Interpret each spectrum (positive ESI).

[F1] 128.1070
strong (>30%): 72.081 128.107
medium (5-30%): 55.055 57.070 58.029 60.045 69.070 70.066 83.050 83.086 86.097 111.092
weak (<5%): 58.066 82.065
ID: Composition C7H14NO+; not identified further. Retention 1.6 min.
Peak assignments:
55.055: C4H7+
57.070: C4H9+
58.029: C2H4NO+
58.066: C3H8N+
60.045: C2H6NO+
69.070: C5H9+
70.066: C4H8N+
72.081: C4H10N+
82.065: C5H8N+
83.050: C5H7O+
83.086: C6H11+
86.097: C5H12N+
128.107: precursor

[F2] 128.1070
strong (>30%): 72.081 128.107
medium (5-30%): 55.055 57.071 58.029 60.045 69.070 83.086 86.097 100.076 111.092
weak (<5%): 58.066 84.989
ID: Composition C7H14NO+; not identified further. Retention 2.2 min.
Peak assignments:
55.055: C4H7+
57.071: C4H9+
58.029: C2H4NO+
58.066: C3H8N+
60.045: C2H6NO+
69.070: C5H9+
72.081: C4H10N+
83.086: C6H11+
86.097: C5H12N+
100.076: C5H10NO+
128.107: precursor

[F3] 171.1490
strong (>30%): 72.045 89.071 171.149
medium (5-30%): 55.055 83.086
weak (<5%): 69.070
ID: C9H19N2O+; most likely C9H18N2O as [M+H]+. No structure assigned. Retention 2.1 min.
Peak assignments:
55.055: C4H7+
72.045: C3H6NO+
83.086: C6H11+
89.071: C3H9N2O+
171.149: precursor
Candidates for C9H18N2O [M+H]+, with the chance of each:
3-Cyclohexyl-1,1-dimethylurea, CN(C)C(=O)NC1CCCCC1, p=28%
not listed, p=72%

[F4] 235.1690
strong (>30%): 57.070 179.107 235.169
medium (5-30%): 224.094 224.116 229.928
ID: C15H23O2+; most likely C15H22O2 as [M+H]+. No structure assigned. Retention 1.7 min.
Peak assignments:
57.070: C4H9+
179.107: C11H15O2+
235.169: precursor
Candidates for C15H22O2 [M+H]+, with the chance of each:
3,5-Ditert-butyl-4-hydroxybenzaldehyde, CC(C)(C)c1cc(C=O)cc(C(C)(C)C)c1O, p=34%
3,5-Di-tert-butylsalicylaldehyde, CC(C)(C)c1cc(C=O)c(O)c(C(C)(C)C)c1, p=4%
not listed, p=62%

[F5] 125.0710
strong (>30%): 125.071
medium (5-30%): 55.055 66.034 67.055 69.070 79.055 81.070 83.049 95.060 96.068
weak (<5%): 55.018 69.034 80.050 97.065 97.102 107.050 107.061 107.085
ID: Composition C6H9N2O+; not identified further. Retention 2.2 min.
Peak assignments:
55.018: C3H3O+
55.055: C4H7+
66.034: C4H4N+
67.055: C5H7+
69.034: C4H5O+
69.070: C5H9+
80.050: C5H6N+
83.049: C5H7O+
95.060: C5H7N2+
107.061: C6H7N2+
125.071: precursor

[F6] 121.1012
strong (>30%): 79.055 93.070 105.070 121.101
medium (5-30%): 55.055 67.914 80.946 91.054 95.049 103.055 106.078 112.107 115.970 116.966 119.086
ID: Composition C9H13+; not identified further. Class: Benzene and substituted derivatives. Retention 2.2 min.
Peak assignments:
55.055: C4H7+
79.055: C6H7+
91.054: C7H7+
93.070: C7H9+
105.070: C8H9+
121.101: precursor

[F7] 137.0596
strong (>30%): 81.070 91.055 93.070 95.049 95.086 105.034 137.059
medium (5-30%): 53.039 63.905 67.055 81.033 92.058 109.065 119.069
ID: Composition C8H9O2+; not identified further. Class: Benzene and substituted derivatives. Retention 1.6 min.
Peak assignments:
53.039: C4H5+
67.055: C5H7+
81.033: C5H5O+
81.070: C6H9+
91.055: C7H7+
93.070: C7H9+
95.049: C6H7O+
105.034: C7H5O+
109.065: C7H9O+
137.059: precursor

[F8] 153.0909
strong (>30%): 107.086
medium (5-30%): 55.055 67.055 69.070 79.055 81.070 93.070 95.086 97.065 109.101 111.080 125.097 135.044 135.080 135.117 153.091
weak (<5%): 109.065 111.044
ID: Composition C9H13O2+; not identified further. Retention 2.2 min.
Peak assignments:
55.055: C4H7+
67.055: C5H7+
69.070: C5H9+
79.055: C6H7+
81.070: C6H9+
93.070: C7H9+
95.086: C7H11+
97.065: C6H9O+
107.086: C8H11+
109.065: C7H9O+
109.101: C8H13+
111.044: C6H7O2+
111.080: C7H11O+
125.097: C8H13O+
135.080: C9H11O+
153.091: precursor

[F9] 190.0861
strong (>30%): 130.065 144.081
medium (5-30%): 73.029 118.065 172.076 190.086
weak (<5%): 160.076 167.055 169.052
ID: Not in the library, but it fragments like Indolelactic acid (O=C(O)C(O)Cc1c[nH]c2ccccc12) offset by -15.9949 = -O. So [M+H]+ of C11H11NO2. The link is tentative. Retention 2.0 min.
Peak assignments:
118.065: C8H8N+
130.065: C9H8N+
144.081: C10H10N+
160.076: C10H10NO+
172.076: C11H10NO+
190.086: precursor

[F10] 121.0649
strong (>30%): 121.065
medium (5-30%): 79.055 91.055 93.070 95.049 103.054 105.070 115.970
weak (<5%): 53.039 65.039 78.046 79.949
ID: Composition C8H9O+; not identified further. Class: Benzene and substituted derivatives. Retention 1.8 min.
Peak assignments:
53.039: C4H5+
65.039: C5H5+
78.046: C6H6+•
79.055: C6H7+
91.055: C7H7+
93.070: C7H9+
95.049: C6H7O+
103.054: C8H7+
121.065: precursor

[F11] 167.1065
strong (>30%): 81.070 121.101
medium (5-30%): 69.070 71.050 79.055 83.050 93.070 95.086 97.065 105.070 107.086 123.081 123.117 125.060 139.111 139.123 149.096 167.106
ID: C10H15O2+; most likely C10H14O2 as [M+H]+. No structure assigned. Retention 2.2 min.
Peak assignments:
69.070: C5H9+
71.050: C4H7O+
79.055: C6H7+
81.070: C6H9+
83.050: C5H7O+
93.070: C7H9+
95.086: C7H11+
97.065: C6H9O+
105.070: C8H9+
107.086: C8H11+
121.101: C9H13+
123.081: C8H11O+
123.117: C9H15+
125.060: C7H9O2+
139.111: C9H15O+
149.096: C10H13O+
167.106: precursor

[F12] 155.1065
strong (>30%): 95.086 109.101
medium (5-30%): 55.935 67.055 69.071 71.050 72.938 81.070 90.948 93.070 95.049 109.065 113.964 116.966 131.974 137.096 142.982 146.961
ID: Composition C9H15O2+; not identified further. Retention 2.0 min.
Peak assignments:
67.055: C5H7+
69.071: C5H9+
71.050: C4H7O+
81.070: C6H9+
93.070: C7H9+
95.049: C6H7O+
95.086: C7H11+
109.065: C7H9O+
109.101: C8H13+
137.096: C9H13O+

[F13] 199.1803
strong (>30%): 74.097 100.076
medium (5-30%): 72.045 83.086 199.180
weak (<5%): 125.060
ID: C11H23N2O+; most likely C11H22N2O as [M+H]+. No structure assigned. Retention 1.7 min.
Peak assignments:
72.045: C3H6NO+
74.097: C4H12N+
83.086: C6H11+
100.076: C5H10NO+
199.180: precursor
Candidates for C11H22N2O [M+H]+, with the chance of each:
3-cyclohexyl-1,1-diethylurea, CCN(CC)C(=O)NC1CCCCC1, p=20%
not listed, p=80%

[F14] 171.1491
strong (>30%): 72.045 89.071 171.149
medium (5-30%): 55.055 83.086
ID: C9H19N2O+; most likely C9H18N2O as [M+H]+. No structure assigned. Retention 1.8 min.
Peak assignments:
55.055: C4H7+
72.045: C3H6NO+
83.086: C6H11+
89.071: C3H9N2O+
171.149: precursor
Candidates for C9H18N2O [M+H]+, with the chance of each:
3-Cyclohexyl-1,1-dimethylurea, CN(C)C(=O)NC1CCCCC1, p=28%
not listed, p=72%

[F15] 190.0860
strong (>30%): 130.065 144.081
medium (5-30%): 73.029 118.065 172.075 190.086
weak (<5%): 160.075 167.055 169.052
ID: C11H12NO2+; most likely C11H11NO2 as [M+H]+. No structure assigned. Class: Indoles and derivatives. Retention 1.8 min.
Peak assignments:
73.029: C3H5O2+
118.065: C8H8N+
130.065: C9H8N+
144.081: C10H10N+
160.075: C10H10NO+
172.075: C11H10NO+
190.086: precursor
Candidates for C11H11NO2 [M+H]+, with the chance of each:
2-hydroxy-3-(1H-indol-3-yl)propanal, O=CC(O)Cc1c[nH]c2ccccc12, p=25%
2-hydroxy-3-(1H-indol-2-yl)propanal, O=CC(O)Cc1cc2ccccc2[nH]1, p=5%
not listed, p=70%

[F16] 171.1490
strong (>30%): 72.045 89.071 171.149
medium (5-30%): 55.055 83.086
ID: C9H19N2O+; most likely C9H18N2O as [M+H]+. No structure assigned. Retention 1.6 min.
Peak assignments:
55.055: C4H7+
72.045: C3H6NO+
83.086: C6H11+
89.071: C3H9N2O+
171.149: precursor
Candidates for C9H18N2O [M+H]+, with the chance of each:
3-Cyclohexyl-1,1-dimethylurea, CN(C)C(=O)NC1CCCCC1, p=28%
not listed, p=72%

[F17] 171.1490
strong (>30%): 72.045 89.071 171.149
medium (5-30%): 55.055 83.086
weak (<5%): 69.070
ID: C9H19N2O+; most likely C9H18N2O as [M+H]+. No structure assigned. Retention 1.6 min.
Peak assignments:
55.055: C4H7+
72.045: C3H6NO+
83.086: C6H11+
89.071: C3H9N2O+
171.149: precursor
Candidates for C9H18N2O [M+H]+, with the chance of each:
3-Cyclohexyl-1,1-dimethylurea, CN(C)C(=O)NC1CCCCC1, p=28%
not listed, p=72%

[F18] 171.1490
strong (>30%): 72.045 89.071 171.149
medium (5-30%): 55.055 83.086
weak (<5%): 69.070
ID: C9H19N2O+; most likely C9H18N2O as [M+H]+. No structure assigned. Retention 2.0 min.
Peak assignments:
55.055: C4H7+
69.070: C5H9+
72.045: C3H6NO+
83.086: C6H11+
89.071: C3H9N2O+
171.149: precursor
Candidates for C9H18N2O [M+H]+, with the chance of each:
3-Cyclohexyl-1,1-dimethylurea, CN(C)C(=O)NC1CCCCC1, p=28%
not listed, p=72%

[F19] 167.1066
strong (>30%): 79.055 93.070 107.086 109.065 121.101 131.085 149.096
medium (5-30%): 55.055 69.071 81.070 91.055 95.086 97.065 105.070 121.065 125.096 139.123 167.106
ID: Composition C10H15O2+; not identified further. Retention 2.1 min.
Peak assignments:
55.055: C4H7+
69.071: C5H9+
79.055: C6H7+
81.070: C6H9+
91.055: C7H7+
93.070: C7H9+
95.086: C7H11+
97.065: C6H9O+
105.070: C8H9+
107.086: C8H11+
109.065: C7H9O+
121.065: C8H9O+
121.101: C9H13+
125.096: C8H13O+
131.085: C10H11+
149.096: C10H13O+
167.106: precursor

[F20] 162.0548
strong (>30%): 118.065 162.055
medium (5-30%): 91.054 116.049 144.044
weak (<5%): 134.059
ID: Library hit: Indole-3-carboxylic acid; C9H7NO2; [M+H]+; O=C(O)c1c[nH]c2ccccc12. Class: Organoheterocyclic compounds > Indoles and derivatives. Retention 2.2 min.
Peak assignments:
91.054: C7H7+
116.049: C8H6N+
118.065: C8H8N+
134.059: C8H8NO+
144.044: C9H6NO+
162.055: precursor

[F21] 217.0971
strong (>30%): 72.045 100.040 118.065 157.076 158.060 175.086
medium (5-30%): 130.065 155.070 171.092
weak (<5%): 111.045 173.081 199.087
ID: Composition C12H13N2O2+; not identified further. Class: Indoles and derivatives. Retention 2.1 min.
Peak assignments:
72.045: C3H6NO+
100.040: C4H6NO2+
111.045: C6H7O2+
118.065: C8H8N+
130.065: C9H8N+
157.076: C10H9N2+
158.060: C10H8NO+
171.092: C11H11N2+
175.086: C10H11N2O+

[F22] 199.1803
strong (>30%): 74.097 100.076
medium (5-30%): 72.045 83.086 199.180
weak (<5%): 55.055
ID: C11H23N2O+; most likely C11H22N2O as [M+H]+. No structure assigned. Class: Organic carbonic acids and derivatives. Retention 1.9 min.
Peak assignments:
72.045: C3H6NO+
74.097: C4H12N+
83.086: C6H11+
100.076: C5H10NO+
199.180: precursor
Candidates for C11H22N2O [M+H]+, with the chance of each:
3-cyclohexyl-1,1-diethylurea, CCN(CC)C(=O)NC1CCCCC1, p=20%
not listed, p=80%

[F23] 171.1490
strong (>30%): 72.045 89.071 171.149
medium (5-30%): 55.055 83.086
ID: C9H19N2O+; most likely C9H18N2O as [M+H]+. No structure assigned. Retention 1.7 min.
Peak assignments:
55.055: C4H7+
72.045: C3H6NO+
83.086: C6H11+
89.071: C3H9N2O+
171.149: precursor
Candidates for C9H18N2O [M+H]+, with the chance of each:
3-Cyclohexyl-1,1-dimethylurea, CN(C)C(=O)NC1CCCCC1, p=28%
not listed, p=72%

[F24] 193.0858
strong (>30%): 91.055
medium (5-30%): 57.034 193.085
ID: Composition C11H13O3+; not identified further. Retention 2.0 min.
Peak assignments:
57.034: C3H5O+
91.055: C7H7+
193.085: precursor

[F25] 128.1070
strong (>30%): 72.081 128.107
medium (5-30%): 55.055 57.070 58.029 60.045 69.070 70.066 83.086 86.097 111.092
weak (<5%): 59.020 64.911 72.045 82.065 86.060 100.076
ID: Composition C7H14NO+; not identified further. Retention 1.7 min.
Peak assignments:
55.055: C4H7+
57.070: C4H9+
58.029: C2H4NO+
60.045: C2H6NO+
69.070: C5H9+
70.066: C4H8N+
72.045: C3H6NO+
72.081: C4H10N+
82.065: C5H8N+
83.086: C6H11+
86.060: C4H8NO+
86.097: C5H12N+
100.076: C5H10NO+
128.107: precursor

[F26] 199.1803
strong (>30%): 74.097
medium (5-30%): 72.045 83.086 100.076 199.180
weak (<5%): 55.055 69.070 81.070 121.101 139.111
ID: C11H23N2O+; most likely C11H22N2O as [M+H]+. No structure assigned. Class: Organic carbonic acids and derivatives. Retention 2.2 min.
Peak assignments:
72.045: C3H6NO+
74.097: C4H12N+
83.086: C6H11+
100.076: C5H10NO+
199.180: precursor
Candidates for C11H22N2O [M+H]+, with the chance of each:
3-cyclohexyl-1,1-diethylurea, CCN(CC)C(=O)NC1CCCCC1, p=20%
not listed, p=80%

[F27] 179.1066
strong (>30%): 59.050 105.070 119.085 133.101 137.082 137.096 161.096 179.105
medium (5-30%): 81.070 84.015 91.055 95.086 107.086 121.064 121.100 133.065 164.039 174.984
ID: Composition C11H15O2+; not identified further. Possibly formed in the source. Retention 1.8 min.
Peak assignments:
59.050: C3H7O+
81.070: C6H9+
91.055: C7H7+
95.086: C7H11+
105.070: C8H9+
107.086: C8H11+
119.085: C9H11+
133.065: C9H9O+
133.101: C10H13+
137.096: C9H13O+
161.096: C11H13O+
179.105: precursor

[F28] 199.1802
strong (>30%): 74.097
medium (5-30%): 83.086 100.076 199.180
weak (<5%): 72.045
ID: C11H23N2O+; most likely C11H22N2O as [M+H]+. No structure assigned. Class: Organic carbonic acids and derivatives. Retention 2.1 min.
Peak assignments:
72.045: C3H6NO+
74.097: C4H12N+
83.086: C6H11+
100.076: C5H10NO+
199.180: precursor
Candidates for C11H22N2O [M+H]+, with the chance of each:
3-cyclohexyl-1,1-diethylurea, CCN(CC)C(=O)NC1CCCCC1, p=20%
not listed, p=80%

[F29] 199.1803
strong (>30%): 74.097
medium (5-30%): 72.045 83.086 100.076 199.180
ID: C11H23N2O+; most likely C11H22N2O as [M+H]+. No structure assigned. Class: Organic carbonic acids and derivatives. Retention 2.0 min.
Peak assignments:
72.045: C3H6NO+
74.097: C4H12N+
83.086: C6H11+
100.076: C5H10NO+
199.180: precursor
Candidates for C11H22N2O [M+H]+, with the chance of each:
3-cyclohexyl-1,1-diethylurea, CCN(CC)C(=O)NC1CCCCC1, p=20%
not listed, p=80%

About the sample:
Sample origin: Streptomyces sp.
Acquired on: Q Exactive HF
Study: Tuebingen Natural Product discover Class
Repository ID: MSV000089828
